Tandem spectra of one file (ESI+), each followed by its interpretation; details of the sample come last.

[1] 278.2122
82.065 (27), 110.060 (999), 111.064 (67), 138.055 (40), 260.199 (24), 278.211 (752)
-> The ion is C17H28NO2+. Confidence 0.99. It comes off at 583 s.
Candidates for C17H27NO2 [M+H]+, with the chance of each: N-(4-hydroxyphenyl)undecanamide, CCCCCCCCCCC(=O)Nc1ccc(O)cc1 0.15; something else 0.85
Assigned peaks: 110.060 C6H8NO+; 278.211 C17H28NO2+ (precursor)

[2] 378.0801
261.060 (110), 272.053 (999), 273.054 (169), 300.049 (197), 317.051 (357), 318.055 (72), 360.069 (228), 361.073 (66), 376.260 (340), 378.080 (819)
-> Unknown. It comes off at 585 s.

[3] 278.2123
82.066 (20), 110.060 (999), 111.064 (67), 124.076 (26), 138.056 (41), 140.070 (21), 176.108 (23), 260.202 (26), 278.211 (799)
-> The ion is C17H28NO2+. Confidence 0.99. It comes off at 586 s.
Candidates for C17H27NO2 [M+H]+, with the chance of each: N-(4-hydroxyphenyl)undecanamide, CCCCCCCCCCC(=O)Nc1ccc(O)cc1 0.15; something else 0.85
Assigned peaks: 110.060 C6H8NO+; 138.056 C7H8NO2+; 278.211 C17H28NO2+ (precursor)

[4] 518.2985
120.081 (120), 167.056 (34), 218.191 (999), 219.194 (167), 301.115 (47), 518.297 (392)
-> Unknown. It comes off at 589 s.

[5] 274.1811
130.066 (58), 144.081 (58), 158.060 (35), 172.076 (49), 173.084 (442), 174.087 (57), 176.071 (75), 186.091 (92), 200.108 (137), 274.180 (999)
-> C17H24NO2+; most likely C17H23NO2 as [M+H]+. No structure assigned. Likely class: Quinolines and derivatives. Confidence 0.99. It comes off at 590 s.
Candidates for C17H23NO2 [M+H]+, with the chance of each: CCCCCCCc1c(C)c(O)c2ccccc2[n+]1[O-] (in silico) 0.13; 3-heptyl-1-hydroxy-2-methylquinolin-4-one, CCCCCCCc1c(C)n(O)c2ccccc2c1=O 0.07; 2-n-octyl-4-hydroxyquinoline N-oxide, CCCCCCCCc1cc(O)c2ccccc2[n+]1[O-] 0.06; something else 0.74
Assigned peaks: 130.066 C9H8N+; 144.081 C10H10N+; 158.060 C10H8NO+; 172.076 C11H10NO+; 173.084 C11H11NO+•; 176.071 C10H10NO2+ loss of C7H14; 186.091 C12H12NO+ loss of C5H12O; 200.108 C13H14NO+ loss of C4H10O; 274.180 C17H24NO2+ (precursor)

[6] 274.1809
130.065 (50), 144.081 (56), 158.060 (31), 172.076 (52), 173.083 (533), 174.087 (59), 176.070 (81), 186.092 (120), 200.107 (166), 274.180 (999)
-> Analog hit: a known compound | CCCCCCCCCc1c(C)c(O)c2ccccc2[n+]1[O-] | [M+H]+ | delta -28.0313 | -C2H4. That gives C17H23NO2 ([M+H]+). The link is tentative. It comes off at 593 s.
Assigned peaks: 130.065 C9H8N+; 144.081 C10H10N+; 158.060 C10H8NO+; 172.076 C11H10NO+; 173.083 C11H11NO+•; 176.070 C10H10NO2+ loss of C7H14; 186.092 C12H12NO+ loss of C5H12O; 200.107 C13H14NO+ loss of C4H10O; 274.180 C17H24NO2+ (precursor)

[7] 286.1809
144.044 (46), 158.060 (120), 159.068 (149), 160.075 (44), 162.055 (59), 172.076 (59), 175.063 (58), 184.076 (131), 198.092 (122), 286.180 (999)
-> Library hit: [n+]1([O-])c(CC=CCCCCC)c(C)c(O)c2ccccc21; C18H23NO2; [M+H]+. It comes off at 595 s.
Assigned peaks: 144.044 C9H6NO+; 158.060 C10H8NO+; 159.068 C10H9NO+•; 162.055 C9H8NO2+; 172.076 C11H10NO+; 175.063 C10H9NO2+•; 184.076 C12H10NO+; 198.092 C13H12NO+ loss of C5H12O; 286.180 C18H24NO2+ (precursor)

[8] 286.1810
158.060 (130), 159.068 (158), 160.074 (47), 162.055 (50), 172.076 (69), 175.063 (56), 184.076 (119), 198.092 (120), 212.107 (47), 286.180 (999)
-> [M+H]+ of C18H23NO2; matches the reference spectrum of CCCCCC=CCc1c(C)c(O)c2ccccc2[n+]1[O-]. It comes off at 596 s.
Assigned peaks: 158.060 C10H8NO+; 159.068 C10H9NO+•; 162.055 C9H8NO2+; 172.076 C11H10NO+; 175.063 C10H9NO2+•; 184.076 C12H10NO+; 198.092 C13H12NO+ loss of C5H12O; 212.107 C14H14NO+ loss of C4H10O; 286.180 C18H24NO2+ (precursor)

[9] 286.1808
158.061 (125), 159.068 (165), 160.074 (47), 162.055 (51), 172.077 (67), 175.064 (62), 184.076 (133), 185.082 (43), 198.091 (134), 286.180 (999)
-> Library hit: C(=CCc1c(C)c(O)c2ccccc2[n+]1[O-])CCCCC; C18H23NO2; [M+H]+. It comes off at 598 s.
Assigned peaks: 158.061 C10H8NO+; 159.068 C10H9NO+•; 162.055 C9H8NO2+; 172.077 C11H10NO+; 175.064 C10H9NO2+•; 184.076 C12H10NO+; 198.091 C13H12NO+ loss of C5H12O; 286.180 C18H24NO2+ (precursor)

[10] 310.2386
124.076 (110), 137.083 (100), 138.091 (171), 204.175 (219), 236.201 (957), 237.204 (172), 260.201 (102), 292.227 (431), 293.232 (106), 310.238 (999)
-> The ion is C18H32NO3+. Confidence 0.99. It comes off at 605 s.
Assigned peaks: 124.076 C7H10NO+; 137.083 C8H11NO+•; 138.091 C8H12NO+; 204.175 C14H22N+; 236.201 C15H26NO+ loss of C3H6O2; 260.201 C17H26NO+ loss of CH6O2; 292.227 C18H30NO2+ loss of H2O; 310.238 C18H32NO3+ (precursor)

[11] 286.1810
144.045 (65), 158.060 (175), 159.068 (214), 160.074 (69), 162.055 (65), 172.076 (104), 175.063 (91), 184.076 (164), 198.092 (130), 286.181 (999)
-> C18H23NO2, [M+H]+, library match (level 2). SMILES CCCCCC=CCc1c(C)c(O)c2ccccc2[n+]1[O-]. It comes off at 608 s.
Assigned peaks: 144.045 C9H6NO+; 158.060 C10H8NO+; 159.068 C10H9NO+•; 162.055 C9H8NO2+; 172.076 C11H10NO+; 175.063 C10H9NO2+•; 184.076 C12H10NO+; 198.092 C13H12NO+ loss of C5H12O; 286.181 C18H24NO2+ (precursor)

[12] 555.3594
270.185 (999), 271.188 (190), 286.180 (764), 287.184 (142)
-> Not annotated. It comes off at 608 s.

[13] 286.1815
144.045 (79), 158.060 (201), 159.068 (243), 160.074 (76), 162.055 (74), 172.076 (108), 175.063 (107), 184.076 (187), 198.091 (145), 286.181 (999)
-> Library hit: CCCCCC=CCc1c(C)c(O)c2ccccc2[n+]1[O-]; C18H23NO2; [M+H]+. Possibly an in-source product of scan 12. It comes off at 609 s.
Assigned peaks: 144.045 C9H6NO+; 158.060 C10H8NO+; 159.068 C10H9NO+•; 162.055 C9H8NO2+; 172.076 C11H10NO+; 175.063 C10H9NO2+•; 184.076 C12H10NO+; 198.091 C13H12NO+ loss of C5H12O; 286.181 C18H24NO2+ (precursor)

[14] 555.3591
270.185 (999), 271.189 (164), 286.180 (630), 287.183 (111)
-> Unassigned. It comes off at 610 s.

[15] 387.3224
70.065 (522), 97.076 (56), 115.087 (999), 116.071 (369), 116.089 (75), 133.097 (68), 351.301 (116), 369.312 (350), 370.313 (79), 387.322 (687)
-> C21H42N2O4, [M+H]+: 3-hydroxyhexadecanoyl ornithine or an isomer (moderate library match). CCCCCCCCCCCCCC(O)CC(=O)NC(CCCN)C(=O)O Could also be (3-hydroxypentadecanoyl)lysine. It comes off at 612 s.
Assigned peaks: 70.065 C4H8N+; 115.087 C5H11N2O+; 116.071 C5H10NO2+; 133.097 C5H13N2O2+; 351.301 C21H39N2O2+ loss of 2 H2O; 369.312 C21H41N2O3+ loss of H2O; 387.322 C21H43N2O4+ (precursor)

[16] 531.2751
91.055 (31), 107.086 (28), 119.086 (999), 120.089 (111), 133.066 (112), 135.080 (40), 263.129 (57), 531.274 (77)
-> Unassigned. It comes off at 612 s.

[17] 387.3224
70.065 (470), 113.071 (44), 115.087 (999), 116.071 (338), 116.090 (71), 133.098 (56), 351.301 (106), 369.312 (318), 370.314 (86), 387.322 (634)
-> The ion is C21H43N2O4+. Likely class: Carboxylic acids and derivatives. Confidence 1.00. It comes off at 615 s.
Assigned peaks: 70.065 C4H8N+; 113.071 C5H9N2O+; 115.087 C5H11N2O+; 116.071 C5H10NO2+; 133.098 C5H13N2O2+; 351.301 C21H39N2O2+ loss of 2 H2O; 369.312 C21H41N2O3+ loss of H2O; 387.322 C21H43N2O4+ (precursor)

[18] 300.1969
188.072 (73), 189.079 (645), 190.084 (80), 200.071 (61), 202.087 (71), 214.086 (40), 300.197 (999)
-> C19H26NO2+; most likely C19H25NO2 as [M+H]+. No structure assigned. Likely class: Quinolines and derivatives. Confidence 0.98. It comes off at 621 s.
Candidates for C19H25NO2 [M+H]+, with the chance of each: 1-hydroxy-3-methyl-2-[(E)-non-2-enyl]quinolin-4-one, CCCCCCC=CCc1c(C)c(=O)c2ccccc2n1O 0.30; CCCCCCC=CCc1[nH]c2cccc(O)c2c(=O)c1C (in silico) 0.06; something else 0.64
Assigned peaks: 188.072 C11H10NO2+; 189.079 C11H11NO2+•; 200.071 C12H10NO2+; 202.087 C12H12NO2+ loss of C7H14; 214.086 C13H12NO2+ loss of C6H14; 300.197 C19H26NO2+ (precursor)

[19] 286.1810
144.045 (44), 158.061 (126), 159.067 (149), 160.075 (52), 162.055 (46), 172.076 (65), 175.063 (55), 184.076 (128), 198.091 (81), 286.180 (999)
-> Level 2: C18H23NO2 | [M+H]+ | CCCCCC=CCc1c(C)c(O)c2ccccc2[n+]1[O-]. It comes off at 621 s.
Assigned peaks: 144.045 C9H6NO+; 158.061 C10H8NO+; 159.067 C10H9NO+•; 162.055 C9H8NO2+; 172.076 C11H10NO+; 175.063 C10H9NO2+•; 184.076 C12H10NO+; 286.180 C18H24NO2+ (precursor)

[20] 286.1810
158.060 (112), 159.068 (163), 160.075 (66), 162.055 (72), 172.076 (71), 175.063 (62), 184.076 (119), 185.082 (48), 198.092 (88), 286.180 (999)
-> C18H23NO2, [M+H]+, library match (level 2). SMILES CCCCCC=CCc1c(C)c(O)c2ccccc2[n+]1[O-]. It comes off at 623 s.
Assigned peaks: 158.060 C10H8NO+; 159.068 C10H9NO+•; 160.075 C10H10NO+; 162.055 C9H8NO2+; 172.076 C11H10NO+; 175.063 C10H9NO2+•; 184.076 C12H10NO+; 198.092 C13H12NO+ loss of C5H12O; 286.180 C18H24NO2+ (precursor)

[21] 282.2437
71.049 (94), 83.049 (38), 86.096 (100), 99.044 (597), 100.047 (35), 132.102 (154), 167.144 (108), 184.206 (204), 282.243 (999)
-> Tentative composition C17H32NO2+. Confidence 0.87. It comes off at 624 s.
Assigned peaks: 71.049 C4H7O+; 83.049 C5H7O+; 86.096 C5H12N+; 99.044 C5H7O2+; 132.102 C6H14NO2+; 167.144 C11H19O+; 184.206 C12H26N+ loss of C5H6O2; 282.243 C17H32NO2+ (precursor)

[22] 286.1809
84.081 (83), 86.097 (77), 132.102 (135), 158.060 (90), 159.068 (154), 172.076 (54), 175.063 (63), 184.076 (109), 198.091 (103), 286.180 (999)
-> [M+H]+ of C18H23NO2; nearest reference CCCCCC=CCc1c(C)c(O)c2ccccc2[n+]1[O-], or a close isomer. It comes off at 624 s.
Assigned peaks: 158.060 C10H8NO+; 159.068 C10H9NO+•; 172.076 C11H10NO+; 175.063 C10H9NO2+•; 184.076 C12H10NO+; 198.091 C13H12NO+ loss of C5H12O; 286.180 C18H24NO2+ (precursor)

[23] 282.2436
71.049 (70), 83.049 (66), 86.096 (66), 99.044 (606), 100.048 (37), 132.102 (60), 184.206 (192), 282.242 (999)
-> Tentative composition C17H32NO2+. Confidence 0.87. It comes off at 626 s.
Assigned peaks: 71.049 C4H7O+; 83.049 C5H7O+; 86.096 C5H12N+; 99.044 C5H7O2+; 132.102 C6H14NO2+; 184.206 C12H26N+ loss of C5H6O2; 282.242 C17H32NO2+ (precursor)

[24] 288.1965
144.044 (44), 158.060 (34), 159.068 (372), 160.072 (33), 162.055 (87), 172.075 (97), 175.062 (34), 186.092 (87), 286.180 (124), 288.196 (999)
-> The ion is C18H26NO2+. Likely class: Quinolines and derivatives. Confidence 1.00. It comes off at 632 s.
Assigned peaks: 144.044 C9H6NO+; 158.060 C10H8NO+; 159.068 C10H9NO+•; 162.055 C9H8NO2+; 172.075 C11H10NO+; 186.092 C12H12NO+; 288.196 C18H26NO2+ (precursor)

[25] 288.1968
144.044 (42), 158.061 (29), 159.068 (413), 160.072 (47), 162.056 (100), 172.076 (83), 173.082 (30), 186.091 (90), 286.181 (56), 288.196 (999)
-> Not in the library, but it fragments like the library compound (CCCCCCCCCc1c(C)c(O)c2ccccc2[n+]1[O-]) offset by -14.0157 = -CH2. Formula C18H25NO2, [M+H]+. Likely change: one CH2 fewer (demethylated form or lower homolog). The formula is firmer than the structure. It comes off at 633 s.
Assigned peaks: 144.044 C9H6NO+; 158.061 C10H8NO+; 159.068 C10H9NO+•; 162.056 C9H8NO2+; 172.076 C11H10NO+; 186.091 C12H12NO+; 288.196 C18H26NO2+ (precursor)

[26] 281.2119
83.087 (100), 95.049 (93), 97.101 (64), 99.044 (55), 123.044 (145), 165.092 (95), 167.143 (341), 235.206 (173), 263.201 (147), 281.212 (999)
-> The ion is C17H29O3+. Confidence 0.97. It comes off at 633 s.
Assigned peaks: 83.087 C6H11+; 95.049 C6H7O+; 97.101 C7H13+; 99.044 C5H7O2+; 123.044 C7H7O2+; 165.092 C10H13O2+; 167.143 C11H19O+; 235.206 C16H27O+ loss of CH2O2; 263.201 C17H27O2+ loss of H2O; 281.212 C17H29O3+ (precursor)

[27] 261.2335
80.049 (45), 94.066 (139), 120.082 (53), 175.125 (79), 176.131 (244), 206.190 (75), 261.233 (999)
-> No annotation. It comes off at 633 s.

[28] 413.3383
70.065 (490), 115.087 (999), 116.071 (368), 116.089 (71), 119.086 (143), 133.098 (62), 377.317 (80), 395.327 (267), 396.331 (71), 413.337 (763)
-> C23H45N2O4+; most likely C23H44N2O4 as [M+H]+. No structure assigned. Likely class: Carboxylic acids and derivatives. Confidence 0.96. It comes off at 635 s.
Assigned peaks: 70.065 C4H8N+; 115.087 C5H11N2O+; 116.071 C5H10NO2+; 119.086 C9H11+; 133.098 C5H13N2O2+; 377.317 C23H41N2O2+ loss of 2 H2O; 395.327 C23H43N2O3+ loss of H2O; 413.337 C23H45N2O4+ (precursor)

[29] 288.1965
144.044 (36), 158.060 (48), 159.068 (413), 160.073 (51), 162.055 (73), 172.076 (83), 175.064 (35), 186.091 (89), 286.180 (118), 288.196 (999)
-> The ion is C18H26NO2+. Likely class: Quinolines and derivatives. Confidence 1.00. It comes off at 635 s.
Assigned peaks: 144.044 C9H6NO+; 158.060 C10H8NO+; 159.068 C10H9NO+•; 162.055 C9H8NO2+; 172.076 C11H10NO+; 186.091 C12H12NO+; 288.196 C18H26NO2+ (precursor)

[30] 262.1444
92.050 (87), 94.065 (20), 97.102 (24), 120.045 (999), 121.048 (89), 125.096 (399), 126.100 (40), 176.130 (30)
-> The ion is C15H20NO3+. Likely class: Benzene and substituted derivatives. Confidence 1.00. It comes off at 638 s.
Assigned peaks: 92.050 C6H6N+; 120.045 C7H6NO+; 125.096 C8H13O+

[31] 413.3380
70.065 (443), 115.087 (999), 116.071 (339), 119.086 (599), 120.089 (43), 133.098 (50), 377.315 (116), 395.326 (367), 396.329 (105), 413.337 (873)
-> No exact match. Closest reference: FA 17:1 amide of ornithine ([M+H]+ 383.3268), shifted by +30.0106 (+CH2O). Likely C23H44N2O4, observed as [M+H]+. The scaffold is a hypothesis. It comes off at 638 s.
Assigned peaks: 70.065 C4H8N+; 115.087 C5H11N2O+; 116.071 C5H10NO2+; 119.086 C9H11+; 133.098 C5H13N2O2+; 395.326 C23H43N2O3+ loss of H2O; 413.337 C23H45N2O4+ (precursor)

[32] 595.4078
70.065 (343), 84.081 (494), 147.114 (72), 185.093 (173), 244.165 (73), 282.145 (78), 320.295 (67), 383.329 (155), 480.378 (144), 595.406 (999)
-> C31H55N4O7+; most likely C31H54N4O7 as [M+H]+. No structure assigned. Confidence 0.96. It comes off at 639 s.
Assigned peaks: 70.065 C4H8N+; 84.081 C5H10N+; 147.114 C6H15N2O2+; 185.093 C8H13N2O3+; 244.165 C11H22N3O3+; 282.145 C13H20N3O4+; 320.295 C21H38NO+; 383.329 C22H43N2O3+; 595.406 C31H55N4O7+ (precursor)

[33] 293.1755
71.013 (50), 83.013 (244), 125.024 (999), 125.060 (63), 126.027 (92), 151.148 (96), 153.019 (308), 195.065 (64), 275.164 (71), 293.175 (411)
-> The ion is C17H25O4+. Confidence 0.99. It comes off at 646 s.
Assigned peaks: 71.013 C3H3O2+; 83.013 C4H3O2+; 125.024 C6H5O3+; 125.060 C7H9O2+; 151.148 C11H19+; 153.019 C7H5O4+; 195.065 C10H11O4+ loss of C7H14; 275.164 C17H23O3+ loss of H2O; 293.175 C17H25O4+ (precursor)

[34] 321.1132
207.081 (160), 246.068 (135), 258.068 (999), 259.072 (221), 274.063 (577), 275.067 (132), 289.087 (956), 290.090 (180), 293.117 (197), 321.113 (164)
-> Level 3: related to the [M+H]+ ion of Terphenyllin, COc1cc(-c2ccc(O)cc2)c(OC)c(O)c1-c1ccc(O)cc1, with -H2O (-18.0106 Da). That gives C20H17O4+. The scaffold is a hypothesis. It comes off at 646 s.
Assigned peaks: 207.081 C15H11O+; 246.068 C17H10O2+•; 258.068 C18H10O2+•; 274.063 C18H10O3+•; 289.087 C19H13O3+ loss of CH4O; 321.113 C20H17O4+ (precursor)

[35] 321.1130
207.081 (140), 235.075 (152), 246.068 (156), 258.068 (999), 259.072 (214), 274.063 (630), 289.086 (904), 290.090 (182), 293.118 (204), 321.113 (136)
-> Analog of Terphenyllin (COc1cc(-c2ccc(O)cc2)c(OC)c(O)c1-c1ccc(O)cc1); mass difference -18.0106, -H2O. That gives C20H17O4+. The link is tentative. It comes off at 646 s.
Assigned peaks: 207.081 C15H11O+; 246.068 C17H10O2+•; 258.068 C18H10O2+•; 274.063 C18H10O3+•; 289.086 C19H13O3+ loss of CH4O; 321.113 C20H17O4+ (precursor)

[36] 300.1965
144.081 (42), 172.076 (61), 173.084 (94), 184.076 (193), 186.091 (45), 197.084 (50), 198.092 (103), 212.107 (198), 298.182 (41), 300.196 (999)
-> [M+H]+ of C19H25NO2; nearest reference c1(O)c(C)c(CC=CCCCCCC)[n+]([O-])c2ccccc12, or a close isomer. It comes off at 648 s.
Assigned peaks: 144.081 C10H10N+; 172.076 C11H10NO+; 173.084 C11H11NO+•; 184.076 C12H10NO+; 186.091 C12H12NO+; 197.084 C13H11NO+•; 198.092 C13H12NO+; 212.107 C14H14NO+ loss of C5H12O; 300.196 C19H26NO2+ (precursor)

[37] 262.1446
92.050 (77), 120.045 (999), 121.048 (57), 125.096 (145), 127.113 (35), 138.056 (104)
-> C15H20NO3+; most likely C15H19NO3 as [M+H]+. No structure assigned. Likely class: Benzene and substituted derivatives. Confidence 0.86. It comes off at 648 s.
Assigned peaks: 92.050 C6H6N+; 120.045 C7H6NO+; 125.096 C8H13O+; 138.056 C7H8NO2+

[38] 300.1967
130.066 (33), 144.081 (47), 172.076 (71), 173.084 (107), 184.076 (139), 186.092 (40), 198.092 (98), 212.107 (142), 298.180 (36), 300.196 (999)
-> Level 2: C19H25NO2 | [M+H]+ | CCCCCCC=CCc1c(C)c(O)c2ccccc2[n+]1[O-]. It comes off at 650 s.
Assigned peaks: 130.066 C9H8N+; 144.081 C10H10N+; 172.076 C11H10NO+; 173.084 C11H11NO+•; 184.076 C12H10NO+; 186.092 C12H12NO+; 198.092 C13H12NO+; 212.107 C14H14NO+ loss of C5H12O; 300.196 C19H26NO2+ (precursor)

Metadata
Species: Burkholderia
MS platform: impact
Sample: medium: LB; time: 24 h; extract: solid-phase extraction; strain: Burkholderia multivorans CF-1
Dataset: Burkholderia trimethoprim LB
